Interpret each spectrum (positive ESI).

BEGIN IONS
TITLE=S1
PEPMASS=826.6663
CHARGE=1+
143.0834 78
184.0723 999 C5H15NO4P+
184.1027 80
185.0756 102
206.1230 99
283.2568 67
331.1636 69
350.2703 75 C21H36NO3+
424.3185 72
447.3517 70
506.3559 69 C26H53NO6P+
575.4904 78
654.5129 67
761.4808 71
764.5730 99
788.2381 76
823.4000 74
826.6593 96 C48H93NO7P+ precursor
END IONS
ether phosphatidylcholine; PC O-40:3; C48H92NO7P; [M+H]+. RT = 558 s

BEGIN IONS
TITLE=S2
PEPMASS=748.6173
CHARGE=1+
66.0878 42
93.0704 34
125.0000 107 C2H6O4P+
149.9303 35
174.8891 51
184.0738 999 C5H15NO4P+
184.1017 35
185.0760 140
186.0862 36
275.9809 34
330.2019 33
347.1040 35
368.1675 35
385.2790 77
575.4987 41
623.9341 35
746.6011 98
746.7208 41
END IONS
[M+H]+ of PC O-34:0, C42H86NO7P (rule-based lipid annotation). Only the total of carbons and double bonds is known. RT = 567 s

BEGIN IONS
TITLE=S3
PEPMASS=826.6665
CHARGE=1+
162.0759 49 C6H12NO4+
166.0579 48
174.1328 47
184.0725 999 C5H15NO4P+
185.0721 51
206.0658 43
264.2733 44
282.9756 52
288.2159 44 C15H30NO4+
305.9810 212
306.9855 78
358.2086 46
477.3429 48
727.6107 47 C47H84O3P+
790.4657 47
824.5493 44
824.6377 44
826.6698 86 C48H93NO7P+ precursor
END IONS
Level 3: PC O-40:3 | C48H92NO7P | [M+H]+. RT = 595 s

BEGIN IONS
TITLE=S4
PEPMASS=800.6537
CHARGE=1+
86.0955 46 C5H12N+
97.1018 61 C7H13+
124.9977 56
184.0736 999 C5H15NO4P+
185.0781 112
227.1973 46
262.0510 47
266.9936 46
282.0001 64
283.9973 126
288.2019 47
371.2479 58
427.2755 49
463.3287 51
487.2916 49
492.2228 58
520.7064 61
800.6528 129 C46H91NO7P+ precursor
END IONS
Lipid: PC O-38:2 (C46H90NO7P, [M+H]+). RT = 595 s

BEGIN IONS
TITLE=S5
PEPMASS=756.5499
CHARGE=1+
95.0871 107
99.1160 87 C7H15+
111.0456 86
184.0748 999 C12H10NO+
270.2455 89
283.2635 95 C18H35O2+
321.1981 102
388.2825 89 C24H38NO3+
389.3008 99
394.1886 99
420.3804 92 C27H50NO2+
463.3391 102 C28H47O5+
499.3399 87 C24H52O8P+
612.4536 120 C35H65O6P+•
617.5161 90 C39H69O5+
711.4185 110
727.5897 90
756.5532 113 C42H79NO8P+ precursor
END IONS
PC 34:3, C42H78NO8P, [M+H]+; phosphatidylcholine by its class-specific fragments. RT = 612 s

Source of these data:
Species: Pseudomonas aeruginosa
Acquired on: maXis
Study design: Pseudomonas aeruginosa strains were grown as cultures with or without bicarbonate, and the agar medium was sampled at positions through its depth and width (3D sectioning) for metabolomics. The design compares several strains (PAO1, PA14, and two cystic fibrosis isolates) with and without bicarbonate, along with medium controls.
Treatment: no bicarbonate (control)
Strain: PACF09
Data set: Bicarbonate and Pseudomonas 3D
